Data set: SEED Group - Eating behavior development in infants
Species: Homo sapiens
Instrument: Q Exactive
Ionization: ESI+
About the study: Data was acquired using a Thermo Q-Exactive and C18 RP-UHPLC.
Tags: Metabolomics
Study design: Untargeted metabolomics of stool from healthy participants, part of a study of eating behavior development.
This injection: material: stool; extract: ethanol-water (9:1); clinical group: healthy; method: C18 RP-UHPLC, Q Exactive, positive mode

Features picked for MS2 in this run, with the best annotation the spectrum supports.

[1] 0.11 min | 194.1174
MAJOR (above 40% of base peak): 135.0440 [C8H7O2+], 194.1174 [C11H16NO2+ (precursor)]
MODERATE (10-40%): 58.0656 [C3H8N+], 89.0597, 98.0600 [C5H8NO+], 191.9413
MINOR (below 10%): 70.0654 [C4H8N+], 84.9597, 98.0966 [C6H12N+], 107.0492 [C7H7O+], 133.0862, 148.1120 [C10H14N+], 152.0706 [C8H10NO2+], 153.0265, 168.9745, 170.9727, 171.0377, 174.9849, 176.1067 [C11H14NO+], 182.9360, 184.9694
-> Composition C11H16NO2+; not identified further.
Possible structures for C11H16NO2 [M]+ (probability): C[N+](C)(C)CC(=O)c1ccc(O)cc1 (in silico) (0.06) | (4-carboxyphenyl)methyl-trimethylazanium, C[N+](C)(C)Cc1ccc(C(=O)O)cc1 (0.04) | not listed (0.90)

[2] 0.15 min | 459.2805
MAJOR (above 40% of base peak): 89.0597 [C4H9O2+], 133.0858 [C6H13O3+]
MODERATE (10-40%): 87.0441 [C4H7O2+]
MINOR (below 10%): 73.0285 [C3H5O2+], 177.1118 [C8H17O4+]
-> [M+H]+ of C20H42O11: decaethylene glycol, OCCOCCOCCOCCOCCOCCOCCOCCOCCOCCO. Class: Organooxygen compounds.
Possible structures for C20H42O11 [M+H]+ (probability): decaethylene glycol, OCCOCCOCCOCCOCCOCCOCCOCCOCCOCCO (0.92) | not listed (0.08)

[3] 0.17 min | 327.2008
MAJOR (above 40% of base peak): 89.0597 [C4H9O2+], 133.0859 [C6H13O3+]
MODERATE (10-40%): 263.9046
MINOR (below 10%): 177.1120 [C8H17O4+], 226.9144, 283.1753 [C12H27O7+], 298.9364, 304.8989
-> [M+H]+ of C14H30O8: heptaethylene glycol, OCCOCCOCCOCCOCCOCCOCCO. Class: Organooxygen compounds.
Possible structures for C14H30O8 [M+H]+ (probability): heptaethylene glycol, OCCOCCOCCOCCOCCOCCOCCO (0.97) | not listed (0.03)

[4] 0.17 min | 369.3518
MAJOR (above 40% of base peak): 95.0855 [C7H11+], 109.1012 [C8H13+], 135.1167 [C10H15+], 147.1170 [C11H15+], 161.1325 [C12H17+], 369.3516 [C27H45+ (precursor)]
MODERATE (10-40%): 57.0703 [C4H9+], 67.0545 [C5H7+], 69.0701 [C5H9+], 71.0857 [C5H11+], 81.0701 [C6H9+], 83.0857 [C6H11+], 93.0700 [C7H9+], 97.1013 [C7H13+], 105.0702 [C8H9+], 107.0852 [C8H11+], 119.0854 [C9H11+], 121.1013 [C9H13+], 123.1170 [C9H15+], 133.1013 [C10H13+], 149.1327 [C11H17+], 175.1481 [C13H19+], 189.1638 [C14H21+], 201.1637 [C15H21+], 215.1796 [C16H23+], 243.2104 [C18H27+], 259.2413 [C19H31+], 287.2736 [C21H35+]
MINOR (below 10%): 55.0547 [C4H7+], 163.1482 [C12H19+], 203.1801 [C15H23+], 205.1954 [C15H25+], 229.1956 [C17H25+], 233.2259 [C17H29+], 247.2416 [C18H31+], 257.2276 [C19H29+]
-> Composition C27H45+; not identified further. Class: Steroids and steroid derivatives.

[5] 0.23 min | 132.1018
MAJOR (above 40% of base peak): 70.0654 [C4H8N+], 116.0705 [C5H10NO2+]
MODERATE (10-40%): 84.0808 [C5H10N+], 85.0841, 86.0964 [C5H12N+]
MINOR (below 10%): 74.0238 [C2H4NO2+], 100.0242, 115.0865
-> Likely formula C6H13NO2 ([M+H]+, ion C6H14NO2+). Class: Carboxylic acids and derivatives.
Possible structures for C6H13NO2 [M+H]+ (probability): Leucine, CC(C)CC(N)C(=O)O (0.37) | Isoleucine, CCC(C)C(N)C(=O)O (0.08) | not listed (0.55)

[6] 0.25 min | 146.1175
MAJOR (above 40% of base peak): 60.0812 [C3H10N+], 84.0808 [C5H10N+], 87.0440 [C4H7O2+], 146.1174 [C7H16NO2+ (precursor)]
MODERATE (10-40%): 72.0810 [C4H10N+], 86.0964 [C5H12N+], 128.1069 [C7H14NO+], 130.0862 [C6H12NO2+]
MINOR (below 10%): 72.0446 [C3H6NO+], 112.1119
-> Composition C7H16NO2+; not identified further.

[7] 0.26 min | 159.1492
MAJOR (above 40% of base peak): 86.0965 [C5H12N+], 142.1227 [C8H16NO+], 159.1492 [C8H19N2O+ (precursor)]
MODERATE (10-40%): 86.0601 [C4H8NO+], 101.0597
MINOR (below 10%): 60.0812 [C3H10N+], 70.0654 [C4H8N+], 72.0810 [C4H10N+], 84.0808 [C5H10N+], 89.1073, 103.1229 [C5H15N2+]
-> [M+H]+ of C3:0 Cadaverine (C8H18N2O); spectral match. CCC(=O)NCCCCCN

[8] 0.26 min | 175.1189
MAJOR (above 40% of base peak): 60.0560, 70.0654 [C4H8N+], 116.0706 [C5H10NO2+], 175.1190 [C6H15N4O2+ (precursor)]
MODERATE (10-40%): 72.0810 [C4H10N+], 86.0965, 114.0549, 119.0189, 130.0974 [C5H12N3O+], 133.0345, 158.0924 [C6H12N3O2+], 159.0764
MINOR (below 10%): 112.0868 [C5H10N3+], 113.0709 [C5H9N2O+], 115.0865 [C5H11N2O+], 157.1079 [C6H13N4O+], 158.1176
-> Tentative: Arginine (C6H14N4O2, [M+H]+), N=C(N)NCCCC(N)C(=O)O, or a close isomer. Compound class: Organic acids and derivatives > Carboxylic acids and derivatives.

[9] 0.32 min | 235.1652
MAJOR (above 40% of base peak): 84.0809 [C5H10N+], 86.0966 [C5H12N+]
MODERATE (10-40%): 81.0337 [C5H5O+], 84.9598, 98.9753, 103.1230 [C5H15N2+], 110.0713, 164.1071 [C10H14NO+], 182.1177 [C10H16NO2+], 189.0364, 199.1441 [C10H19N2O2+], 200.1283 [C10H18NO3+], 207.0540, 213.0359, 216.1231, 217.1549 [C10H21N2O3+], 231.0465, 235.1653 [C10H23N2O4+ (precursor)]
MINOR (below 10%): 56.9653, 70.0655 [C4H8N+], 72.0811 [C4H10N+], 74.0603 [C3H8NO+], 87.0998, 116.9860, 119.0189, 134.9965, 149.0119, 163.0279, 171.0241, 179.0226, 181.1337 [C10H17N2O+], 184.0685, 193.0388, 206.0704, 216.0549, 218.1396 [C10H20NO4+]
-> Likely formula C10H22N2O4 ([M+H]+, ion C10H23N2O4+).
Possible structures for C10H22N2O4 [M+H]+ (probability): 1-(5-aminopentylamino)-3,4,5-trihydroxypentan-2-one, NCCCCCNCC(=O)C(O)C(O)CO (0.12) | not listed (0.88)

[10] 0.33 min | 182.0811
MAJOR (above 40% of base peak): 123.0440 [C7H7O2+], 136.0757 [C8H10NO+]
MODERATE (10-40%): 119.0492 [C8H7O+], 147.0440 [C9H7O2+], 165.0547 [C9H9O3+]
MINOR (below 10%): 86.0965, 91.0542 [C7H7+], 137.0792
-> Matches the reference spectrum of Tyrosine. Formula C9H11NO3, ion [M+H]+, structure C(=O)(O)C(N)Cc1ccc(O)cc1. Compound class: Organic acids and derivatives / Carboxylic acids and derivatives.

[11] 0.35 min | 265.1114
MAJOR (above 40% of base peak): 122.0713 [C6H8N3+]
MODERATE (10-40%): 86.0965 [C5H12N+], 132.1019, 144.0478 [C6H10NOS+], 200.1281
MINOR (below 10%): 84.0809 [C5H10N+], 90.0550, 115.0502, 133.0608, 228.1230, 246.1335
-> Composition C12H17N4OS+; not identified further. Class: Diazines.

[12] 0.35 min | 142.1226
MAJOR (above 40% of base peak): 69.0702 [C5H9+], 86.0965 [C5H12N+], 142.1227 [C8H16NO+ (precursor)]
MODERATE (10-40%): 57.0340 [C3H5O+], 74.0603 [C3H8NO+], 86.0602 [C4H8NO+], 119.0189, 123.0553
MINOR (below 10%): 124.0758
-> Composition C8H16NO+; not identified further.
